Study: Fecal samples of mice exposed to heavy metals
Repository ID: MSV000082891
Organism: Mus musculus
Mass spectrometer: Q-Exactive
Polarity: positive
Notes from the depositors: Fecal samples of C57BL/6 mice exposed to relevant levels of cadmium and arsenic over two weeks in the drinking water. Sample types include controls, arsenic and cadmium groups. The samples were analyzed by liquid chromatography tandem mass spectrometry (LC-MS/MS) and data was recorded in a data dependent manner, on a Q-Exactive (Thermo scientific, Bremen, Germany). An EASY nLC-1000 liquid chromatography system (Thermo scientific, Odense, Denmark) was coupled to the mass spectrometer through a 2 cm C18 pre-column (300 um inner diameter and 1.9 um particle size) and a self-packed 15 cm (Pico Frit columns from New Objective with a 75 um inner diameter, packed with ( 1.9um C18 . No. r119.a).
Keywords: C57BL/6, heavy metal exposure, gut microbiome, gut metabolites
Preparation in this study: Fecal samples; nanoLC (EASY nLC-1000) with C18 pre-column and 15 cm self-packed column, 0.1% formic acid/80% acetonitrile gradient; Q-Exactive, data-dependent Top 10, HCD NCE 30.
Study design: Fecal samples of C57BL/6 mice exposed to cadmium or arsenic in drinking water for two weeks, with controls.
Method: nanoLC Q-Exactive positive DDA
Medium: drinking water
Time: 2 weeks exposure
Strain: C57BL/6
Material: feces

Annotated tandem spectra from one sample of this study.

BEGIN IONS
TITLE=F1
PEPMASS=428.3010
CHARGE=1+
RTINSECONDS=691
60.0817 36 C3H10N+
67.0551 7 C5H7+
81.0707 9 C6H9+
83.0863 9 C6H11+
85.0291 100 C4H5O2+
93.0706 8 C7H9+
95.0862 9 C7H11+
107.0861 10 C8H11+
109.1018 6 C8H13+
119.0861 8 C9H11+
121.1017 32 C9H13+
131.0860 6 C10H11+
133.1015 14 C10H13+
135.1172 15 C10H15+
137.0965 12 C9H13O+
144.1024 12 C7H14NO2+
147.1173 9 C11H15+
149.0964 6 C10H13O+
151.1122 9 C10H15O+
189.1642 6 C14H21+
203.1800 9 C15H23+
213.1644 15 C16H21+
221.1907 6 C15H25O+
231.1749 14 C16H23O+
249.1855 50 C16H25O2+
333.2068 10 C20H29O4+ (C3H13NO2 lost)
351.2177 11 C20H31O5+ (C3H11NO lost)
428.3022 83 C23H42NO6+ (precursor)
END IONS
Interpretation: acylcarnitine; CAR 16:2;O2; C23H41NO6; [M+H]+.

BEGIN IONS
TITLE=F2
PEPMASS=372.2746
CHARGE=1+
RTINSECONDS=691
60.0817 23 C3H10N+
67.0551 9 C5H7+
69.0707 7 C5H9+
72.0816 8 C4H10N+
73.0477 11
74.0245 11 C2H4NO2+
81.0706 28 C6H9+
83.0863 10 C6H11+
85.0291 41 C4H5O2+
86.0970 7 C5H12N+
91.0583 12
95.0861 100 C7H11+
97.1018 6 C7H13+
107.0860 5 C8H11+
109.1017 29 C8H13+
116.0710 6 C5H10NO2+
144.1022 9 C7H14NO2+
145.0499 5 C6H9O4+
146.0604 13 C9H8NO+
151.1484 40 C11H19+
169.1590 50 C11H21O+
286.0110 8
308.2588 6 C19H34NO2+ (CH2O2 + H2O lost)
312.0952 6
313.1076 13
313.2010 6 C17H29O5+ (C3H9N lost)
355.1186 9
372.2753 82 C20H38NO5+ (precursor)
END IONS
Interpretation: acylcarnitine; CAR 13:1;O; C20H37NO5; [M+H]+. Only the carbons, unsaturation and extra oxygens of the chain are known.

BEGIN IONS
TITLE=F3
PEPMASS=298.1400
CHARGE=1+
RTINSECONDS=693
70.0661 9 C4H8N+
81.0706 6 C6H9+
85.0655 5 C5H9O+
87.0447 5 C4H7O2+
95.0863 9 C7H11+
97.0655 5 C6H9O+
107.0861 7 C8H11+
109.0654 7 C7H9O+
109.1017 5 C8H13+
111.0446 5 C6H7O2+
116.0714 9 C5H10NO2+
121.1017 7 C9H13+
123.0809 7 C8H11O+
151.0507 5 C7H7N2O2+
151.0869 17 C8H11N2O+
152.1067 5
165.0918 6 C10H13O2+
175.1124 5 C12H15O+
179.0822 98 C9H11N2O2+
197.0929 33 C9H13N2O3+
208.1089 30 C10H14N3O2+ (C3H6O3 lost)
234.1243 13 C12H16N3O2+ (CH2O2 + H2O lost)
236.1035 18 C11H14N3O3+ (C2H6O2 lost)
236.1400 30 C12H18N3O2+ (CH2O3 lost)
252.1353 81 C12H18N3O3+ (CH2O2 lost)
254.1140 11 C11H16N3O4+ (C2H4O lost)
280.1303 31 C13H18N3O4+ (H2O lost)
298.1408 100 C13H20N3O5+ (precursor)
END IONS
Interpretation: C13H20N3O5+; most likely C13H19N3O5 as [M+H]+. No structure assigned. Likely class: Carboxylic acids and derivatives. Confidence 0.85.

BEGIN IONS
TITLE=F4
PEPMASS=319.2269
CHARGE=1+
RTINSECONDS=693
67.0551 8
81.0706 22 C6H9+
95.0861 32 C7H11+
107.0861 9 C8H11+
109.1017 49 C8H13+
119.0859 8 C9H11+
121.1016 12 C9H13+
133.1015 8 C10H13+
135.1171 15 C10H15+
145.1015 9 C11H13+
147.1171 10 C11H15+
148.0760 28
159.1171 19 C12H15+
161.1328 10 C12H17+
166.0866 25
173.1328 10 C13H17+
175.1485 9 C13H19+
185.1330 8 C14H17+
194.0817 17
201.1643 13 C15H21+
205.1228 11 C13H17O2+
227.1797 22 C17H23+ (C3H8O3 lost)
247.1698 11
255.2112 100 C19H27+ (CH2O2 + H2O lost)
273.2219 60 C19H29O+ (CH2O2 lost)
283.2070 8 C20H27O+ (2 H2O lost)
301.2168 50 C20H29O2+ (H2O lost)
319.2273 25 C20H31O3+ (precursor)
END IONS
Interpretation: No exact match. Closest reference: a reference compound, CC1(C(=O)O)CCCC2(C)C1CCC13CC(CCC21)C1(CO)OC31 ([M+H-H2O]+ 317.2111), shifted by +2.0157 (+H2). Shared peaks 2, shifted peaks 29. That gives C20H31O3+. The scaffold is a hypothesis.

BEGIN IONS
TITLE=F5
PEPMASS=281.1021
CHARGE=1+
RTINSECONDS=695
81.0707 8 C6H9+
95.0861 9 C7H11+
99.0811 7 C6H11O+
107.0860 6 C8H11+
123.0809 6 C8H11O+
129.0703 7 C10H9+
131.0859 33 C10H11+
144.0574 9
145.0653 8 C10H9O+
157.0652 14 C11H9O+
159.0808 55 C11H11O+
173.0601 23 C11H9O2+
185.0602 14 C12H9O2+ (C2H8O4 lost)
187.0758 29 C12H11O2+ (C2H6O4 lost)
189.0910 6 C12H13O2+ (C2H4O4 lost)
193.0843 8
203.0709 22 C12H11O3+ (C2H6O3 lost)
204.0786 40 C12H12O3+•
213.0534 6
217.0865 36 C13H13O3+ (CH2O2 + H2O lost)
231.0655 26 C13H11O4+ (CH6O2 lost)
233.0812 18 C13H13O4+ (CH4O2 lost)
235.0606 21 C12H11O5+ (C2H6O lost)
235.1303 7
236.1408 7
245.0814 15 C14H13O4+ (2 H2O lost)
245.1180 6
263.0920 100 C14H15O5+ (H2O lost)
END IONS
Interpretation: C14H17O6+; most likely C14H16O6 as [M+H]+. No structure assigned. Confidence 0.84.

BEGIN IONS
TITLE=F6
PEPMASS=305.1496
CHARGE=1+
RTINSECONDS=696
67.0551 3
69.0708 6 C5H9+
71.0864 3
81.0707 8 C6H9+
86.0971 100 C5H12N+
93.0706 7 C7H9+
95.0498 2
95.0862 8 C7H11+
97.0654 3
99.0811 3
107.0861 3
109.0654 3
109.1018 6 C8H13+
121.1017 4
123.1173 3
132.1023 3
133.1016 2
135.1172 4
146.0604 69 C9H8NO+
149.1330 3
161.0650 3
174.0555 35 C10H8NO2+
180.1023 3
191.0822 9 C10H11N2O2+
241.1342 6 C15H17N2O+ (CH2O2 + H2O lost)
247.0855 3
251.2014 2
259.1448 53 C15H19N2O2+ (CH2O2 lost)
END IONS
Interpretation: C16H21N2O4+; most likely C16H20N2O4 as [M+H]+. No structure assigned. Likely class: Carboxylic acids and derivatives. Confidence 0.97.
Possible structures for C16H20N2O4 [M+H]+ (probability): CCC(C)C(NC(=O)CC1C(=O)Nc2ccccc21)C(=O)O (in silico) (0.12) | not listed (0.88)

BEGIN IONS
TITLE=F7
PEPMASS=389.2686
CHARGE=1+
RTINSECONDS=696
81.0706 38
93.0705 34 C7H9+
95.0862 43 C7H11+
107.0861 46 C8H11+
109.1017 42 C8H13+
119.0860 32 C9H11+
121.1016 44 C9H13+
123.1173 28 C9H15+
133.1016 48 C10H13+
135.1172 34 C10H15+
147.1172 40 C11H15+
153.0914 27
159.1172 42 C12H15+
161.1329 37 C12H17+
167.1070 41 C10H15O2+
173.1331 30 C13H17+
179.1071 100 C11H15O2+
201.1644 35 C15H21+
253.1958 28 C19H25+
255.2114 29 C19H27+
283.2427 56 C21H31+
293.2269 37 C22H29+ (C2H8O4 lost)
301.2534 28
311.2371 34 C22H31O+ (C2H6O3 lost)
329.2482 34
335.2382 39 C24H31O+ (3 H2O lost)
353.2483 86 C24H33O2+ (2 H2O lost)
371.2594 27 C24H35O3+ (H2O lost)
END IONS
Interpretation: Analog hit: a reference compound | CC(C(O)CC(=O)O)C1CCC2C3C(O)CC4CC(O)CCC4(C)C3CCC12C | [M+H-H2O]+ | delta -2.0157 | -H2. (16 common, 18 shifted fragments) Ion formula C24H37O4+. The scaffold is a hypothesis.

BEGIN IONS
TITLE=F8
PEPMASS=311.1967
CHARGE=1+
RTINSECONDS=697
67.0552 3
70.0660 100 C4H8N+
81.0706 5 C6H9+
83.0863 2
85.0655 3
93.0705 3
95.0862 3
99.0811 4
107.0861 3
109.1018 3
121.1017 3
123.0809 3
125.0965 3
133.1017 3
168.1387 52 C10H18NO+
196.1338 14 C11H18NO2+
275.2011 3
END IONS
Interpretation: C16H27N2O4+; most likely C16H26N2O4 as [M+H]+. No structure assigned. Likely class: Carboxylic acids and derivatives. Confidence 0.97.
Possible structures for C16H26N2O4 [M+H]+ (probability): CCCCCC(=O)N1CCCC1C(=O)N1CCCC1C(=O)O (in silico) (0.16) | not listed (0.84)

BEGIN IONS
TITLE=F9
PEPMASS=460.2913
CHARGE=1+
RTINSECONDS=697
67.0552 3
81.0708 4 C6H9+
84.0452 41 C4H6NO+
86.0972 6 C5H12N+
93.0706 3
95.0863 3
102.0556 15 C4H8NO2+
107.0861 3
109.1018 4 C8H13+
121.1017 3
125.0966 3
130.0503 100 C5H8NO3+
132.1024 4 C6H14NO2+
133.1015 2
135.1172 2
148.0608 70 C5H10NO4+
155.1069 3
156.1387 3
173.1176 4 C9H17O3+
270.1707 3
277.2171 6 C18H29O2+
295.2280 3
END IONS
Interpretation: C23H42NO8+; most likely C23H41NO8 as [M+H]+. No structure assigned. Likely class: Carboxylic acids and derivatives. Confidence 0.94.

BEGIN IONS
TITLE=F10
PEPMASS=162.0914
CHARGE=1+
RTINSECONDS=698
117.0704 3
118.0656 3
144.0811 100 C10H10N+ (H2O lost)
145.0846 3
162.0913 15 C10H12NO+ (precursor)
END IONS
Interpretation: C10H12NO+; most likely C10H11NO as [M+H]+. No structure assigned. Likely class: Indoles and derivatives. Confidence 0.97.
Possible structures for C10H11NO [M+H]+ (probability): Indole-3-ethanol, OCCc1c[nH]c2ccccc12 (0.32) | 2-(2H-isoindol-5-yl)ethanol, OCCc1ccc2c[nH]cc2c1 (0.03) | not listed (0.65)

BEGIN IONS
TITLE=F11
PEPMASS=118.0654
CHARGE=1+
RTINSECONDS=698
55.0552 5
56.0504 1
57.0344 2
57.0708 1
59.0501 4
60.0454 1
62.0246 1
72.0533 1
72.0816 19
75.0448 1
76.0401 2
89.0604 2
91.0549 45 C7H7+ (HCN lost)
95.0342 1
100.0477 1
100.0766 1
101.0242 1
101.0603 5
118.0656 100 C8H8N+ (precursor)
END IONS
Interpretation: Ion formula C8H8N+; adduct and structure open. Confidence 0.97.

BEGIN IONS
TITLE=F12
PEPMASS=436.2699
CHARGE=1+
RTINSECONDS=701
57.0345 2
67.0551 6 C5H7+
81.0707 7 C6H9+
93.0706 3
95.0862 4
97.0655 2
107.0861 2
109.1017 13 C8H13+
114.0922 2
119.0860 3
121.1017 2
123.1171 2
124.0398 100 C6H6NO2+
125.0965 3
135.1176 2
137.0964 3
155.1070 9 C9H15O2+
173.1179 12 C9H17O3+
436.2737 3 C24H38NO6+ (precursor)
END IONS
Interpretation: Formula C24H37NO6 ([M+H]+), rings plus double bonds: 7. No structure assigned.

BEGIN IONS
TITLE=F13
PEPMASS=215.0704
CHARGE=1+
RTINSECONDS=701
69.0344 11 C4H5O+
69.0708 5
81.0707 6
83.0863 5
93.0706 3
95.0862 7
97.0655 4
107.0862 3
109.0653 2
109.1018 11
111.0810 24
113.0603 3
119.0860 2
121.0289 100 C7H5O2+ (C6H6O lost)
123.0809 5
123.1173 5
127.1122 3
129.0917 3
133.1016 6
137.0965 6
151.1122 23
155.1071 4
157.0863 2
169.1228 8
179.1072 31
180.0687 5
197.1179 7
215.0708 80 C13H11O3+ (precursor)
END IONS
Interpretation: C13H11O3+; most likely C13H10O3 as [M+H]+. No structure assigned. Confidence 0.94.
Possible structures for C13H10O3 [M+H]+ (probability): 4,4'-Dihydroxybenzophenone, O=C(c1ccc(O)cc1)c1ccc(O)cc1 (0.28) | 2,4'-Dihydroxybenzophenone, O=C(c1ccc(O)cc1)c1ccccc1O (0.04) | not listed (0.68)

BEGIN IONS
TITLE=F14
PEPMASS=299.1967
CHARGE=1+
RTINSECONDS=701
70.0660 21 C4H8N+
81.0708 2
86.0972 38 C5H12N+
93.0706 2
95.0863 3
97.0654 3
107.0860 3
109.0654 3
109.1018 3
111.0446 2
111.0810 2
113.0604 2
116.0711 100 C5H10NO2+
119.0861 2
121.1018 2
123.0810 3
133.1016 4
144.0812 3
149.0965 3
153.0914 2
154.1231 2
156.1387 22 C9H18NO+
167.0708 3
183.0773 3
184.1342 3
245.1543 2
263.1650 4
END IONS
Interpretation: C15H27N2O4+; most likely C15H26N2O4 as [M+H]+. No structure assigned. Likely class: Carboxylic acids and derivatives. Confidence 0.94.

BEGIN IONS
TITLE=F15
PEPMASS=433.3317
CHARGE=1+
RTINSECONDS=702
69.0708 5 C5H9+
81.0706 9 C6H9+
86.0608 4
93.0705 4 C7H9+
95.0862 6 C7H11+
97.0655 6 C6H9O+
98.9848 5
99.0810 10 C6H11O+
107.0861 5 C8H11+
109.1016 4 C8H13+
121.1017 5 C9H13+
125.0965 17 C8H13O+
133.1015 4 C10H13+
147.1173 4 C11H15+
181.0500 76 C9H9O4+
204.1058 8
205.1090 7
271.2062 11 C19H27O+
289.2166 11 C19H29O2+
291.0981 6
294.2154 5
299.2375 6 C21H31O+
317.2476 6 C21H33O2+
361.2009 6
397.2235 5
403.3222 5 C26H43O3+ (CH2O lost)
415.2359 10
433.3324 100 C27H45O4+ (precursor)
END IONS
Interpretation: Ion formula C27H45O4+; adduct and structure open. Confidence 0.97.
Possible structures for C27H44O4 [M+H]+ (probability): Gitogenin, CC1CCC2(OC1)OC1CC3C4CCC5CC(O)C(O)CC5(C)C4CCC3(C)C1C2C (0.25) | Calcitetrol, C=C1C(=CC=C2CCCC3(C)C2CCC3C(C)CCC(O)C(C)(C)O)CC(O)CC1O (0.11) | CC1CCC2(OC1)OC1CC3C4CCC5C(O)C(O)CCC5(C)C4CCC3(C)C1C2C (0.11) | Rockogenin, CC1CCC2(OC1)OC1CC3C4CCC5CC(O)CCC5(C)C4CC(O)C3(C)C1C2C (0.04) | not listed (0.49)

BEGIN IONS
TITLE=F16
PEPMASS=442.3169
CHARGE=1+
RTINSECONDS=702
60.0817 36 C3H10N+
67.0551 6 C5H7+
70.0660 6 C4H8N+
81.0706 10 C6H9+
83.0862 6 C6H11+
85.0291 100 C4H5O2+
93.0706 9 C7H9+
95.0862 10 C7H11+
97.1019 7 C7H13+
107.0861 10 C8H11+
109.1017 6 C8H13+
121.1016 39 C9H13+
133.1016 8 C10H13+
135.1172 24 C10H15+
137.0964 8 C9H13O+
144.1023 12 C7H14NO2+
147.1172 9 C11H15+
149.1329 6 C11H17+
151.1121 9 C10H15O+
161.1327 7 C12H17+
163.1121 6 C11H15O+
165.1278 7 C11H17O+
227.1797 11 C17H23+
245.1908 12
263.2012 52 C17H27O2+
347.2227 11 C21H31O4+ (C3H13NO2 lost)
365.2330 13 C21H33O5+ (C3H11NO lost)
442.3178 77 C24H44NO6+ (precursor)
END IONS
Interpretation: Level 3: CAR 17:2;O2 | C24H43NO6 | [M+H]+.

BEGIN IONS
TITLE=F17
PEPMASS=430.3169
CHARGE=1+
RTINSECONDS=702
60.0817 28 C3H10N+
81.0706 8 C6H9+
83.0863 5 C6H11+
85.0291 100 C4H5O2+
86.0972 8 C5H12N+
93.0705 4
95.0862 11 C7H11+
97.0653 4 C6H9O+
98.9849 4
109.1018 10 C8H13+
111.0811 4 C7H11O+
116.0712 8 C5H10NO2+
121.1016 8 C9H13+
123.1174 6 C9H15+
125.0966 5 C8H13O+
135.1173 8 C10H15+
144.1022 8 C7H14NO2+
149.1329 5 C11H17+
205.1957 14 C15H25+
215.1798 4 C16H23+
223.2061 16 C15H27O+
251.2014 8 C16H27O2+
269.2117 7 C16H29O3+
287.2225 59 C16H31O4+
291.1966 4
325.2381 8 C19H33O4+
353.2330 5 C20H33O5+ (C3H11NO lost)
430.3177 72 C23H44NO6+ (precursor)
END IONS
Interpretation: [M+H]+ of CAR 16:1;O2, C23H43NO6 (rule-based lipid annotation).

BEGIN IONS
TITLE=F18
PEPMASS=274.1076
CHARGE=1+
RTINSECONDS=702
81.0706 5 C6H9+
86.0972 8
95.0861 5 C7H11+
97.0656 3
99.0447 4 C5H7O2+
103.0549 5 C8H7+
107.0496 5 C7H7O+
111.0446 3
113.0601 4
118.0655 8 C8H8N+
120.0812 52 C8H10N+
126.0554 6 C6H8NO2+
130.0656 9 C9H8N+
131.0494 6 C9H7O+
132.1026 3
133.1016 4
141.0700 4 C11H9+
163.0392 12 C9H7O3+
164.0428 11
180.0659 3
183.0809 10 C13H11O+ (C2H5NO3 lost)
200.1075 6 C13H14NO+ (C2H2O3 lost)
211.0759 32 C14H11O2+ (CH5NO2 lost)
221.1183 3
228.1022 100 C14H14NO2+ (CH2O2 lost)
229.1053 4
239.1281 5
274.1079 98 C15H16NO4+ (precursor)
END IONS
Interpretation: C15H16NO4+; most likely C15H15NO4 as [M+H]+. No structure assigned. Likely class: Carboxylic acids and derivatives. Confidence 0.94.

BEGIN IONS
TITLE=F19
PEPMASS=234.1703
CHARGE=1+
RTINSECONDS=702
59.0501 11 C3H7O+
79.0550 5 C6H7+
81.0707 12 C6H9+
86.0972 6
93.0704 7 C7H9+
95.0862 14 C7H11+
97.0654 7 C6H9O+
99.0810 100 C6H11O+
101.0603 43 C5H9O2+
102.0555 11
105.0704 37 C8H9+
107.0497 24 C7H7O+
107.0862 7 C8H11+
119.0861 5 C9H11+
121.1016 7 C9H13+
123.0809 8 C8H11O+
123.1172 7 C9H15+
131.0495 27
133.0650 6
147.1172 11
165.1278 11
173.0811 8
175.1124 6
188.1075 12
189.1280 8
216.1376 7
217.1062 8
217.1254 7
END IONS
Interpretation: C11H24NO4+; most likely C11H20O4 as [M+NH4]+. No structure assigned. Confidence 0.91.

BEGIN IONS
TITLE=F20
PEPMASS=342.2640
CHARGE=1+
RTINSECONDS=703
60.0817 6 C3H10N+
73.0293 3
81.0706 2
83.0863 3
85.0291 100 C4H5O2+
86.0972 5 C5H12N+
93.0706 2
95.0861 3
97.1018 4
132.1022 3
133.1016 2
144.1023 3
154.1230 7 C9H16NO+
157.0500 10 C7H9O4+
163.1485 3
172.1337 4
181.1592 9 C12H21O+
183.1136 2
199.1698 4 C12H23O2+
283.1913 15 C16H27O4+ (C3H9N lost)
342.2648 20 C19H36NO4+ (precursor)
END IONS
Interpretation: Level 3: CAR 12:1 | C19H35NO4 | [M+H]+.

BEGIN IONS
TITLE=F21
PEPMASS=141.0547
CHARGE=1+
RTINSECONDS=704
55.0552 6 C4H7+ (C3H2O3 lost)
57.0345 12 C3H5O+ (C4H4O2 lost)
57.0709 12 C4H9+ (C3O3 lost)
59.0498 2
67.0551 21 C5H7+ (C2H2O3 lost)
69.0708 4
71.0500 10 C4H7O+ (C3H2O2 lost)
71.0864 4
79.0550 6 C6H7+ (CH2O3 lost)
81.0343 5 C5H5O+ (C2H4O2 lost)
81.0707 41
83.0499 8 C5H7O+ (C2H2O2 lost)
83.0863 9
85.0291 31 C4H5O2+ (C3H4O lost)
85.0656 10 C5H9O+ (C2O2 lost)
93.0706 4
95.0498 29 C6H7O+ (CH2O2 lost)
95.0862 66
97.0655 7 C6H9O+ (CO2 lost)
99.0446 7 C5H7O2+ (C2H2O lost)
99.0558 2
99.0811 14
113.0601 2
113.0966 6
123.0445 100 C7H7O2+ (H2O lost)
123.0808 24
123.1172 13
141.0550 28 C7H9O3+ (precursor)
END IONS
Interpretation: Ion formula C7H9O3+; adduct and structure open. Confidence 1.00.

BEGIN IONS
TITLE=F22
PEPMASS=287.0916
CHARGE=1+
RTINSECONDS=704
86.0972 3
105.0340 58 C7H5O+
115.0547 4 C9H7+
128.1074 4
147.0443 3
165.0553 2
165.1277 3
179.0859 3
207.0810 12 C15H11O+ (CH4O4 lost)
223.0757 19 C15H11O2+ (CH2O2 + H2O lost)
225.0914 19 C15H13O2+ (CH2O3 lost)
241.0859 3
251.0708 6 C16H11O3+ (2 H2O lost)
269.0812 100 C16H13O4+ (H2O lost)
270.0847 4
END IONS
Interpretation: C16H15O5+; most likely C16H14O5 as [M+H]+. No structure assigned. Confidence 0.85.
